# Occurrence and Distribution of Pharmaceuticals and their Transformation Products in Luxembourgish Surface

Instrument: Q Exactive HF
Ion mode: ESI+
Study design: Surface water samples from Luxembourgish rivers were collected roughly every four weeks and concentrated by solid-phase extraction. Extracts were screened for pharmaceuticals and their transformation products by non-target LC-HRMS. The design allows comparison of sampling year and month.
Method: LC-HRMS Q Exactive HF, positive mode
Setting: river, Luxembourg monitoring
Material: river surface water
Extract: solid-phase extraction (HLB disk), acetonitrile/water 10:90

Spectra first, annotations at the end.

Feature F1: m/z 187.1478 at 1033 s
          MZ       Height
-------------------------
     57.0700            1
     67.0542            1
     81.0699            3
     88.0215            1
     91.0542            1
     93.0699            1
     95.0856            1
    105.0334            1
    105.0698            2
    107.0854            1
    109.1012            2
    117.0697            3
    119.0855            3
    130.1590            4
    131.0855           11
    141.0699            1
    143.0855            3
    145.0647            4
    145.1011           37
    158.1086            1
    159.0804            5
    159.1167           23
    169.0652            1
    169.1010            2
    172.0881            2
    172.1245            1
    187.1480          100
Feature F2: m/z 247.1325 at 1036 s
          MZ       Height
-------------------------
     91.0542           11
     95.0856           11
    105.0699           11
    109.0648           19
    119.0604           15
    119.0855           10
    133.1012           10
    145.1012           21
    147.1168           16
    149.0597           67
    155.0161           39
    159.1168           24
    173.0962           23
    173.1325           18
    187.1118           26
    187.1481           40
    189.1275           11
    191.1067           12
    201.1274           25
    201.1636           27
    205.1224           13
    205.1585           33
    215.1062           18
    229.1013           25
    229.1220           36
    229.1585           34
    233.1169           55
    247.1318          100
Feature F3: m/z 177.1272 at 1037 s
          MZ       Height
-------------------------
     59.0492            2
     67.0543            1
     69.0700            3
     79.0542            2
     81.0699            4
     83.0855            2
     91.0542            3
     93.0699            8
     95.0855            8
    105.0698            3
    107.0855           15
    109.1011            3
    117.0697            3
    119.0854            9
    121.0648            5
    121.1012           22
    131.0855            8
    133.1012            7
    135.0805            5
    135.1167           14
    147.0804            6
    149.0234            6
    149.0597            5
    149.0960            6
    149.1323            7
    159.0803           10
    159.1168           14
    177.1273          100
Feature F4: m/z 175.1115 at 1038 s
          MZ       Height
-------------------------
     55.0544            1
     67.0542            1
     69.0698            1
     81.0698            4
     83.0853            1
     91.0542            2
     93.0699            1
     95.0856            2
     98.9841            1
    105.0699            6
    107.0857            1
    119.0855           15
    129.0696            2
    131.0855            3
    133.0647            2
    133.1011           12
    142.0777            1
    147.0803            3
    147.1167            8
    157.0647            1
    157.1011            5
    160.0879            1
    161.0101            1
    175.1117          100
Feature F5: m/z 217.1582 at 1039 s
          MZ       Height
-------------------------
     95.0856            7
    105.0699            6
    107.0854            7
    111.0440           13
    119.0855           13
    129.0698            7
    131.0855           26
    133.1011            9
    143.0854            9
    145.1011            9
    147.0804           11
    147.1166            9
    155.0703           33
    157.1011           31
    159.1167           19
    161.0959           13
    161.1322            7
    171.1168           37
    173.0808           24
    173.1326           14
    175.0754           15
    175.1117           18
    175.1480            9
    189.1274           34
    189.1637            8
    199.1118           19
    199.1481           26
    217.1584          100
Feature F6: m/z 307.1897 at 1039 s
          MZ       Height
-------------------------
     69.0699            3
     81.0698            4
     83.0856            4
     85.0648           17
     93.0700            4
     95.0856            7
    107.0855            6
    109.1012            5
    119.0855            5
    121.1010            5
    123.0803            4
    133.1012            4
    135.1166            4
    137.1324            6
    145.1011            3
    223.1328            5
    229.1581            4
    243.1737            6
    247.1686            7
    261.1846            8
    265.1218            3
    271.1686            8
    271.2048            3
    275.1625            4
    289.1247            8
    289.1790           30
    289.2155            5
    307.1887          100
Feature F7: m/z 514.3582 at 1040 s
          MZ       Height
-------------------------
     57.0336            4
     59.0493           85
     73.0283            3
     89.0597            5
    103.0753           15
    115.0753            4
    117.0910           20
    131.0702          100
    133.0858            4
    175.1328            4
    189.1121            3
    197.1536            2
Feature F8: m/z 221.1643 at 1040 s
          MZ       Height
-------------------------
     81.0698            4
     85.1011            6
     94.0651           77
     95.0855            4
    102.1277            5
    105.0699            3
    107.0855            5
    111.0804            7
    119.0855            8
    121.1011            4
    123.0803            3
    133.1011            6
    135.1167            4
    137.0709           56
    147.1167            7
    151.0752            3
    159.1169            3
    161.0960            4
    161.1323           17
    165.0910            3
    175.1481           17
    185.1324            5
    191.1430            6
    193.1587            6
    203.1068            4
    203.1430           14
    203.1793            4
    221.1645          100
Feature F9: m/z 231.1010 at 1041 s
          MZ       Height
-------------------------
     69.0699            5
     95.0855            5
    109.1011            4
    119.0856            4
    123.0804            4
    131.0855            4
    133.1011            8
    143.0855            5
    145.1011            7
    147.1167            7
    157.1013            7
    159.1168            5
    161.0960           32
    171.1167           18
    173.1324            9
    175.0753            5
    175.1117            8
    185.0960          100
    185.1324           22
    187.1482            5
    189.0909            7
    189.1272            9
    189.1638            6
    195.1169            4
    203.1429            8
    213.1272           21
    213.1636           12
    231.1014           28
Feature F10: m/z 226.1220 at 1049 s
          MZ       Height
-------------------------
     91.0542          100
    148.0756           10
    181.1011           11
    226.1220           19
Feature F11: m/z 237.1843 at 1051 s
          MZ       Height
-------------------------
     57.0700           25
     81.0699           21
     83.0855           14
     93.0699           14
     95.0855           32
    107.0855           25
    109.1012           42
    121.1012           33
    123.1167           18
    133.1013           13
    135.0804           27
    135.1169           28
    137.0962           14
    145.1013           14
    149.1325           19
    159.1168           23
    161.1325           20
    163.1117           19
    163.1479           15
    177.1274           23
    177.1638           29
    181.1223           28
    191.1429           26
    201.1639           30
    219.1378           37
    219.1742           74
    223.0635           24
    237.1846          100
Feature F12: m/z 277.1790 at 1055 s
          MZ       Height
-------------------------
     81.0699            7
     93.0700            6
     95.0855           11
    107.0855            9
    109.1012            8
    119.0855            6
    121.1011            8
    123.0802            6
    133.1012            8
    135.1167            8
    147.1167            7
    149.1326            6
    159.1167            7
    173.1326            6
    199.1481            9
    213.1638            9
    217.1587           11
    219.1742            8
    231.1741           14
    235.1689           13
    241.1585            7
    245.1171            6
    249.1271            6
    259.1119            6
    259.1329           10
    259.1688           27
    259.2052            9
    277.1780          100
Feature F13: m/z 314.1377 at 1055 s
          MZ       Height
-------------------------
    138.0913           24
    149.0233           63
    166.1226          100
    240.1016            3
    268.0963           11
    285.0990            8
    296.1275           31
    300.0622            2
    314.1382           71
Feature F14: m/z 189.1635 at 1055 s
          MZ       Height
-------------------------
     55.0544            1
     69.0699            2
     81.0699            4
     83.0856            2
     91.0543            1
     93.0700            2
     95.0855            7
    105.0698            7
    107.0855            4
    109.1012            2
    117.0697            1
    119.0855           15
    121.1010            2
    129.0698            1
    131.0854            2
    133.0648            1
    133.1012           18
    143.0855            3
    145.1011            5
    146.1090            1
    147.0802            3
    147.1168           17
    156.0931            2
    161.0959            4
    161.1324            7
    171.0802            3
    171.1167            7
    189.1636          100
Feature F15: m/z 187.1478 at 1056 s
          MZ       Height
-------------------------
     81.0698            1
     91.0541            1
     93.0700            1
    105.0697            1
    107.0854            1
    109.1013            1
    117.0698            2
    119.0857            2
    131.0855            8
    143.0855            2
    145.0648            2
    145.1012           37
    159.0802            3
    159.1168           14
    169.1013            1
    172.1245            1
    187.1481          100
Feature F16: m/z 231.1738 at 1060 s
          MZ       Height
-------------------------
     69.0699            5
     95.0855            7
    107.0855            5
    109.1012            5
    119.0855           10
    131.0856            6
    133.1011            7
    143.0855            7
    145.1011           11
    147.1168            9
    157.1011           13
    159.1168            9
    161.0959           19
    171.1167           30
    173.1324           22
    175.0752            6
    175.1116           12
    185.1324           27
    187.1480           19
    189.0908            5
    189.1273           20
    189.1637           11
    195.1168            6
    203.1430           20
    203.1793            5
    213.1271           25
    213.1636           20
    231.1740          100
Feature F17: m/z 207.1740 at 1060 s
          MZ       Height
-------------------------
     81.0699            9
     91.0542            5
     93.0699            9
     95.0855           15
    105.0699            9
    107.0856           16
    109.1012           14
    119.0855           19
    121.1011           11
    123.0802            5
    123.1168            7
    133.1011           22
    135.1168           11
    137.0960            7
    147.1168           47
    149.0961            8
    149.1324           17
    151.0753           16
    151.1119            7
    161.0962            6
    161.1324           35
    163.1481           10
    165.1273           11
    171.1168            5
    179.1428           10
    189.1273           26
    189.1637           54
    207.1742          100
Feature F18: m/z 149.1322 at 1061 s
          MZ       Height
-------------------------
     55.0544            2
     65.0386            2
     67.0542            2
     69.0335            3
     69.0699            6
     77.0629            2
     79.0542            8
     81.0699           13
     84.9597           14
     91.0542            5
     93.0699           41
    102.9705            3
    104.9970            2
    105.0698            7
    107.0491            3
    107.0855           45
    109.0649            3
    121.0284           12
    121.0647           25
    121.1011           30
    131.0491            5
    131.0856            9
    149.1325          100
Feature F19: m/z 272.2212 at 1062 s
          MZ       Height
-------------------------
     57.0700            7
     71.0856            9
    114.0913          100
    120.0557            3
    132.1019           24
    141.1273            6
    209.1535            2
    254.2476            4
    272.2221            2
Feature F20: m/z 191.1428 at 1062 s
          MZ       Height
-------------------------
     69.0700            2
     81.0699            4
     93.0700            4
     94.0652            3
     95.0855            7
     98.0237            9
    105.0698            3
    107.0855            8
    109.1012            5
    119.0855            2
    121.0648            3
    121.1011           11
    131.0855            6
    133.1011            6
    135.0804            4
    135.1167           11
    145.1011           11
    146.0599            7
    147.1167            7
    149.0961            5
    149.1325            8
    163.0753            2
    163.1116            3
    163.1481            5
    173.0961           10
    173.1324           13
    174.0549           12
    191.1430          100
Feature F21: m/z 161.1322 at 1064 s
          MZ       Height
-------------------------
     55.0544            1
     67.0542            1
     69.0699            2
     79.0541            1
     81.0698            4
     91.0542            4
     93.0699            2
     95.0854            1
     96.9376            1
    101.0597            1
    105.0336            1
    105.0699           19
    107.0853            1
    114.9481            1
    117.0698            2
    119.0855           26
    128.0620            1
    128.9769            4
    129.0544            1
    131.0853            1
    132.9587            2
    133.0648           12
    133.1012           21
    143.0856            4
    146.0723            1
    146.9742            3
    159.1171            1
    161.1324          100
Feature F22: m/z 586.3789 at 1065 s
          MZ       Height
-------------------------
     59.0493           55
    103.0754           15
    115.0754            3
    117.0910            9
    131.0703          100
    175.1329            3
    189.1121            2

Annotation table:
F1 (187.1478): The ion is C14H19+. Estimated probability 1.00.
Assigned peaks: 81.0699 C6H9+ | 105.0698 C8H9+ (C6H10 lost) | 109.1012 C8H13+ (C6H6 lost) | 117.0697 C9H9+ (C5H10 lost) | 119.0855 C9H11+ (C5H8 lost) | 131.0855 C10H11+ (C4H8 lost) | 143.0855 C11H11+ (C3H8 lost) | 145.1011 C11H13+ (C3H6 lost) | 159.1167 C12H15+ (C2H4 lost) | 187.1480 precursor
F2 (247.1325): The ion is C15H19O3+. Estimated probability 1.00.
Assigned peaks: 91.0542 C7H7+ | 95.0856 C7H11+ | 105.0699 C8H9+ | 109.0648 C7H9O+ | 119.0855 C9H11+ | 133.1012 C10H13+ | 145.1012 C11H13+ | 147.1168 C11H15+ | 149.0597 C9H9O2+ (C6H10O lost) | 159.1168 C12H15+ (C3H4O3 lost) | 173.0962 C12H13O+ (C3H6O2 lost) | 173.1325 C13H17+ (C2H2O3 lost) | 187.1118 C13H15O+ (C2H4O2 lost) | 189.1275 C13H17O+ (C2H2O2 lost) | 191.1067 C12H15O2+ (C3H4O lost) | 201.1274 C14H17O+ (CH2O2 lost) | 205.1224 C13H17O2+ (C2H2O lost) | 215.1062 C14H15O2+ (CH4O lost) | 229.1220 C15H17O2+ (H2O lost) | 233.1169 C14H17O3+ (CH2 lost) | 247.1318 precursor
F3 (177.1272): The ion is C12H17O+.
Assigned peaks: 59.0492 C3H7O+ | 67.0543 C5H7+ | 69.0700 C5H9+ | 79.0542 C6H7+ (C6H10O lost) | 81.0699 C6H9+ (C6H8O lost) | 83.0855 C6H11+ (C6H6O lost) | 91.0542 C7H7+ (C5H10O lost) | 93.0699 C7H9+ (C5H8O lost) | 95.0855 C7H11+ (C5H6O lost) | 105.0698 C8H9+ (C4H8O lost) | 107.0855 C8H11+ (C4H6O lost) | 109.1011 C8H13+ (C4H4O lost) | 117.0697 C9H9+ (C3H8O lost) | 119.0854 C9H11+ (C3H6O lost) | 121.0648 C8H9O+ (C4H8 lost) | 121.1012 C9H13+ (C3H4O lost) | 131.0855 C10H11+ (C2H6O lost) | 133.1012 C10H13+ (C2H4O lost) | 135.0805 C9H11O+ (C3H6 lost) | 135.1167 C10H15+ (C2H2O lost) | 147.0804 C10H11O+ (C2H6 lost) | 149.0960 C10H13O+ (C2H4 lost) | 149.1323 C11H17+ (CO lost) | 159.1168 C12H15+ (H2O lost) | 177.1273 precursor
F4 (175.1115): The ion is C12H15O+. Estimated probability 1.00.
Assigned peaks: 69.0698 C5H9+ | 81.0698 C6H9+ (C6H6O lost) | 83.0853 C6H11+ (C6H4O lost) | 91.0542 C7H7+ (C5H8O lost) | 93.0699 C7H9+ (C5H6O lost) | 95.0856 C7H11+ (C5H4O lost) | 105.0699 C8H9+ (C4H6O lost) | 107.0857 C8H11+ (C4H4O lost) | 119.0855 C9H11+ (C3H4O lost) | 129.0696 C10H9+ (C2H6O lost) | 131.0855 C10H11+ (C2H4O lost) | 133.0647 C9H9O+ (C3H6 lost) | 133.1011 C10H13+ (C2H2O lost) | 147.0803 C10H11O+ (C2H4 lost) | 147.1167 C11H15+ (CO lost) | 157.1011 C12H13+ (H2O lost) | 175.1117 precursor
F5 (217.1582): The ion is C15H21O+. May be an in-source fragment. Estimated probability 1.00.
Assigned peaks: 95.0856 C7H11+ | 105.0699 C8H9+ | 107.0854 C8H11+ | 119.0855 C9H11+ (C6H10O lost) | 129.0698 C10H9+ (C5H12O lost) | 131.0855 C10H11+ (C5H10O lost) | 133.1011 C10H13+ (C5H8O lost) | 143.0854 C11H11+ (C4H10O lost) | 145.1011 C11H13+ (C4H8O lost) | 147.0804 C10H11O+ (C5H10 lost) | 147.1166 C11H15+ (C4H6O lost) | 157.1011 C12H13+ (C3H8O lost) | 159.1167 C12H15+ (C3H6O lost) | 161.0959 C11H13O+ (C4H8 lost) | 161.1322 C12H17+ (C3H4O lost) | 171.1168 C13H15+ (C2H6O lost) | 173.1326 C13H17+ (C2H4O lost) | 175.1117 C12H15O+ (C3H6 lost) | 175.1480 C13H19+ (C2H2O lost) | 189.1274 C13H17O+ (C2H4 lost) | 189.1637 C14H21+ (CO lost) | 199.1481 C15H19+ (H2O lost) | 217.1584 precursor
F6 (307.1897): The ion is C18H27O4+. Estimated probability 0.98.
Assigned peaks: 69.0699 C5H9+ | 81.0698 C6H9+ | 83.0856 C6H11+ | 85.0648 C5H9O+ | 93.0700 C7H9+ | 95.0856 C7H11+ | 107.0855 C8H11+ | 109.1012 C8H13+ | 119.0855 C9H11+ | 121.1010 C9H13+ | 123.0803 C8H11O+ | 133.1012 C10H13+ | 135.1166 C10H15+ | 137.1324 C10H17+ | 145.1011 C11H13+ | 223.1328 C13H19O3+ (C5H8O lost) | 229.1581 C16H21O+ (C2H6O3 lost) | 243.1737 C17H23O+ (CH2O2 + H2O lost) | 247.1686 C16H23O2+ (C2H4O2 lost) | 261.1846 C17H25O2+ (CH2O2 lost) | 271.1686 C18H23O2+ (2 H2O lost) | 275.1625 C17H23O3+ (CH4O lost) | 289.1790 C18H25O3+ (H2O lost) | 307.1887 precursor
F7 (514.3582): Ion C24H52NO10+, likely [M+NH4]+ of C24H48O10; structure open. Estimated probability 0.97.
Assigned peaks: 57.0336 C3H5O+ | 59.0493 C3H7O+ | 89.0597 C4H9O2+ | 103.0753 C5H11O2+ | 115.0753 C6H11O2+ | 117.0910 C6H13O2+ | 131.0702 C6H11O3+ | 175.1328 C9H19O3+
Candidates for C24H48O10 [M+NH4]+, with the chance of each: CC(O)COC(C)COC(C)COC(C)COC(C)COC(C)COC(C)COC(C)C(=O)O (in silico): 0.16 | CC(O)COC(C)COC(C)COC(C)C(=O)OC(C)COC(C)COC(C)COC(C)CO: 0.08 | CC(O)COC(C)COC(C)COC(C)COC(C)COC(C)COC(C)COCCC(=O)O: 0.04 | none of these: 0.72
F8 (221.1643): Ion C13H21N2O+, likely [M+H]+ of C13H20N2O; structure open. Class: Benzene and substituted derivatives.
Assigned peaks: 81.0698 C6H9+ | 85.1011 C6H13+ | 94.0651 C6H8N+ | 95.0855 C7H11+ | 102.1277 C6H16N+ | 105.0699 C8H9+ | 107.0855 C8H11+ | 111.0804 C7H11O+ | 119.0855 C9H11+ | 121.1011 C9H13+ | 123.0803 C8H11O+ (C5H10N2 lost) | 133.1011 C10H13+ (C3H8N2O lost) | 135.1167 C10H15+ (C3H6N2O lost) | 137.0709 C7H9N2O+ (C6H12 lost) | 147.1167 C11H15+ (C2H6N2O lost) | 161.0960 C11H13O+ (C2H8N2 lost) | 161.1323 C12H17+ (CH4N2O lost) | 221.1645 precursor
F9 (231.1010): Ion C14H15O3+, likely [M+H]+ of C14H14O3; structure open.
Assigned peaks: 69.0699 C5H9+ | 95.0855 C7H11+ | 123.0804 C8H11O+ | 131.0855 C10H11+ | 133.1011 C10H13+ (C4H2O3 lost) | 143.0855 C11H11+ (C3H4O3 lost) | 145.1011 C11H13+ (C3H2O3 lost) | 147.1167 C11H15+ (C3O3 lost) | 157.1013 C12H13+ (C2H2O3 lost) | 159.1168 C12H15+ (C2O3 lost) | 161.0960 C11H13O+ (C3H2O2 lost) | 175.0753 C11H11O2+ (C3H4O lost) | 175.1117 C12H15O+ (C2O2 lost) | 185.0960 C13H13O+ (CH2O2 lost) | 189.0909 C12H13O2+ (C2H2O lost) | 231.1014 precursor
F10 (226.1220): Ion C15H16NO+, likely [M+H]+ of C15H15NO; structure open. Estimated probability 0.99.
Assigned peaks: 91.0542 C7H7+ | 148.0756 C9H10NO+ (C6H6 lost) | 181.1011 C14H13+ (CH3NO lost) | 226.1220 precursor
Candidates for C15H15NO [M+H]+, with the chance of each: N,N-dibenzylformamide, O=CN(Cc1ccccc1)Cc1ccccc1: 0.35 | N-Benzyl-2-phenylacetamide, O=C(Cc1ccccc1)NCc1ccccc1: 0.12 | none of these: 0.53
F11 (237.1843): Ion C15H25O2+, likely [M+H]+ of C15H24O2; structure open. Estimated probability 0.91.
Assigned peaks: 57.0700 C4H9+ | 81.0699 C6H9+ | 83.0855 C6H11+ | 93.0699 C7H9+ | 95.0855 C7H11+ | 107.0855 C8H11+ | 109.1012 C8H13+ | 121.1012 C9H13+ | 123.1167 C9H15+ | 133.1013 C10H13+ | 135.0804 C9H11O+ | 135.1169 C10H15+ | 137.0962 C9H13O+ | 149.1325 C11H17+ (C4H8O2 lost) | 159.1168 C12H15+ (C3H10O2 lost) | 161.1325 C12H17+ (C3H8O2 lost) | 163.1117 C11H15O+ (C4H10O lost) | 163.1479 C12H19+ (C3H6O2 lost) | 177.1274 C12H17O+ (C3H8O lost) | 177.1638 C13H21+ (C2H4O2 lost) | 181.1223 C11H17O2+ (C4H8 lost) | 191.1429 C13H19O+ (C2H6O lost) | 201.1639 C15H21+ (2 H2O lost) | 219.1742 C15H23O+ (H2O lost) | 237.1846 precursor
F12 (277.1790): The ion is C17H25O3+.
Assigned peaks: 81.0699 C6H9+ | 93.0700 C7H9+ | 95.0855 C7H11+ | 107.0855 C8H11+ | 109.1012 C8H13+ | 119.0855 C9H11+ | 121.1011 C9H13+ | 123.0802 C8H11O+ | 133.1012 C10H13+ | 135.1167 C10H15+ | 147.1167 C11H15+ | 149.1326 C11H17+ | 159.1167 C12H15+ | 173.1326 C13H17+ | 199.1481 C15H19+ (C2H6O3 lost) | 213.1638 C16H21+ (CH2O2 + H2O lost) | 217.1587 C15H21O+ (C2H4O2 lost) | 219.1742 C15H23O+ (C2H2O2 lost) | 231.1741 C16H23O+ (CH2O2 lost) | 235.1689 C15H23O2+ (C2H2O lost) | 241.1585 C17H21O+ (2 H2O lost) | 259.1688 C17H23O2+ (H2O lost) | 277.1780 precursor
F13 (314.1377): Putatively 2-[4-(Diethylamino)-2-hydroxybenzoyl]benzoic acid (C18H19NO4, [M+H]+): C(C)N(CC)c1ccc(C(=O)c2ccccc2C(=O)O)c(O)c1.
Assigned peaks: 138.0913 C8H12NO+ | 149.0233 C8H5O3+ (piece *C(=O)c1ccccc1C(=O)O) | 166.1226 C10H16NO+ (piece *c1ccc(N(CC)CC)cc1O) | 240.1016 C15H14NO2+ (C3H6O2 lost) | 268.0963 C16H14NO3+ (C2H6O lost) | 296.1275 C18H18NO3+ (H2O lost) | 314.1382 precursor
F14 (189.1635): The ion is C14H21+. Estimated probability 1.00.
Assigned peaks: 55.0544 C4H7+ | 69.0699 C5H9+ | 81.0699 C6H9+ | 83.0856 C6H11+ | 91.0543 C7H7+ (C7H14 lost) | 93.0700 C7H9+ (C7H12 lost) | 95.0855 C7H11+ (C7H10 lost) | 105.0698 C8H9+ (C6H12 lost) | 107.0855 C8H11+ (C6H10 lost) | 109.1012 C8H13+ (C6H8 lost) | 117.0697 C9H9+ (C5H12 lost) | 119.0855 C9H11+ (C5H10 lost) | 121.1010 C9H13+ (C5H8 lost) | 131.0854 C10H11+ (C4H10 lost) | 133.1012 C10H13+ (C4H8 lost) | 145.1011 C11H13+ (C3H8 lost) | 147.1168 C11H15+ (C3H6 lost) | 161.1324 C12H17+ (C2H4 lost) | 189.1636 precursor
F15 (187.1478): The ion is C14H19+.
Assigned peaks: 105.0697 C8H9+ (C6H10 lost) | 117.0698 C9H9+ (C5H10 lost) | 119.0857 C9H11+ (C5H8 lost) | 131.0855 C10H11+ (C4H8 lost) | 143.0855 C11H11+ (C3H8 lost) | 145.1012 C11H13+ (C3H6 lost) | 159.1168 C12H15+ (C2H4 lost) | 187.1481 precursor
F16 (231.1738): The ion is C16H23O+. Estimated probability 1.00.
Assigned peaks: 69.0699 C5H9+ | 95.0855 C7H11+ | 107.0855 C8H11+ | 109.1012 C8H13+ | 119.0855 C9H11+ | 131.0856 C10H11+ | 133.1011 C10H13+ (C6H10O lost) | 143.0855 C11H11+ (C5H12O lost) | 145.1011 C11H13+ (C5H10O lost) | 147.1168 C11H15+ (C5H8O lost) | 157.1011 C12H13+ (C4H10O lost) | 159.1168 C12H15+ (C4H8O lost) | 161.0959 C11H13O+ (C5H10 lost) | 171.1167 C13H15+ (C3H8O lost) | 173.1324 C13H17+ (C3H6O lost) | 175.1116 C12H15O+ (C4H8 lost) | 185.1324 C14H17+ (C2H6O lost) | 187.1480 C14H19+ (C2H4O lost) | 189.1273 C13H17O+ (C3H6 lost) | 189.1637 C14H21+ (C2H2O lost) | 203.1430 C14H19O+ (C2H4 lost) | 203.1793 C15H23+ (CO lost) | 213.1636 C16H21+ (H2O lost) | 231.1740 precursor
F17 (207.1740): The ion is C14H23O+. Estimated probability 1.00.
Assigned peaks: 81.0699 C6H9+ | 91.0542 C7H7+ | 93.0699 C7H9+ | 95.0855 C7H11+ | 105.0699 C8H9+ | 107.0856 C8H11+ | 109.1012 C8H13+ (C6H10O lost) | 119.0855 C9H11+ (C5H12O lost) | 121.1011 C9H13+ (C5H10O lost) | 123.0802 C8H11O+ (C6H12 lost) | 123.1168 C9H15+ (C5H8O lost) | 133.1011 C10H13+ (C4H10O lost) | 135.1168 C10H15+ (C4H8O lost) | 137.0960 C9H13O+ (C5H10 lost) | 147.1168 C11H15+ (C3H8O lost) | 149.0961 C10H13O+ (C4H10 lost) | 149.1324 C11H17+ (C3H6O lost) | 151.1119 C10H15O+ (C4H8 lost) | 161.1324 C12H17+ (C2H6O lost) | 163.1481 C12H19+ (C2H4O lost) | 165.1273 C11H17O+ (C3H6 lost) | 179.1428 C12H19O+ (C2H4 lost) | 189.1637 C14H21+ (H2O lost) | 207.1742 precursor
F18 (149.1322): The ion is C11H17+. Estimated probability 1.00. Possibly an in-source product of F17.
Assigned peaks: 55.0544 C4H7+ (C7H10 lost) | 65.0386 C5H5+ (C6H12 lost) | 67.0542 C5H7+ (C6H10 lost) | 69.0699 C5H9+ (C6H8 lost) | 79.0542 C6H7+ (C5H10 lost) | 81.0699 C6H9+ (C5H8 lost) | 91.0542 C7H7+ (C4H10 lost) | 93.0699 C7H9+ (C4H8 lost) | 105.0698 C8H9+ (C3H8 lost) | 107.0855 C8H11+ (C3H6 lost) | 121.1011 C9H13+ (C2H4 lost) | 149.1325 precursor
F19 (272.2212): Ion C15H30NO3+, likely [M+H]+ of C15H29NO3; structure open. Class: Fatty Acyls.
Assigned peaks: 57.0700 C4H9+ | 71.0856 C5H11+ | 114.0913 C6H12NO+ | 132.1019 C6H14NO2+ | 141.1273 C9H17O+ | 272.2221 precursor
Candidates for C15H29NO3 [M+H]+, with the chance of each: 6-(7-methyloctanoylamino)hexanoic acid, CC(C)CCCCCC(=O)NCCCCCC(=O)O: 0.10 | none of these: 0.90
F20 (191.1428): The ion is C13H19O+. Estimated probability 1.00.
Assigned peaks: 69.0700 C5H9+ | 81.0699 C6H9+ | 93.0700 C7H9+ (C6H10O lost) | 95.0855 C7H11+ (C6H8O lost) | 105.0698 C8H9+ (C5H10O lost) | 107.0855 C8H11+ (C5H8O lost) | 109.1012 C8H13+ (C5H6O lost) | 119.0855 C9H11+ (C4H8O lost) | 121.0648 C8H9O+ (C5H10 lost) | 121.1011 C9H13+ (C4H6O lost) | 131.0855 C10H11+ (C3H8O lost) | 133.1011 C10H13+ (C3H6O lost) | 135.0804 C9H11O+ (C4H8 lost) | 135.1167 C10H15+ (C3H4O lost) | 145.1011 C11H13+ (C2H6O lost) | 147.1167 C11H15+ (C2H4O lost) | 149.0961 C10H13O+ (C3H6 lost) | 149.1325 C11H17+ (C2H2O lost) | 163.1116 C11H15O+ (C2H4 lost) | 163.1481 C12H19+ (CO lost) | 173.1324 C13H17+ (H2O lost) | 191.1430 precursor
F21 (161.1322): The ion is C12H17+.
Assigned peaks: 69.0699 C5H9+ (C7H8 lost) | 79.0541 C6H7+ (C6H10 lost) | 81.0698 C6H9+ (C6H8 lost) | 91.0542 C7H7+ (C5H10 lost) | 93.0699 C7H9+ (C5H8 lost) | 105.0699 C8H9+ (C4H8 lost) | 117.0698 C9H9+ (C3H8 lost) | 119.0855 C9H11+ (C3H6 lost) | 131.0853 C10H11+ (C2H6 lost) | 133.1012 C10H13+ (C2H4 lost) | 161.1324 precursor
Candidates for C12H18O [M+H-H2O]+, with the chance of each: 1-ethenyl-2-methyl-5-prop-1-en-2-ylcyclohex-2-en-1-ol, C=CC1(O)CC(C(=C)C)CC=C1C: 0.06 | 3-(6,6-dimethyl-2-bicyclo[3.1.1]hept-2-enyl)prop-2-en-1-ol, CC1(C)C2CC=C(C=CCO)C1C2: 0.04 | none of these: 0.90
F22 (586.3789): Ion C27H56NO12+, likely [M+NH4]+ of C27H52O12; structure open. Estimated probability 0.96.
Assigned peaks: 59.0493 C3H7O+ | 103.0754 C5H11O2+ | 117.0910 C6H13O2+ | 131.0703 C6H11O3+
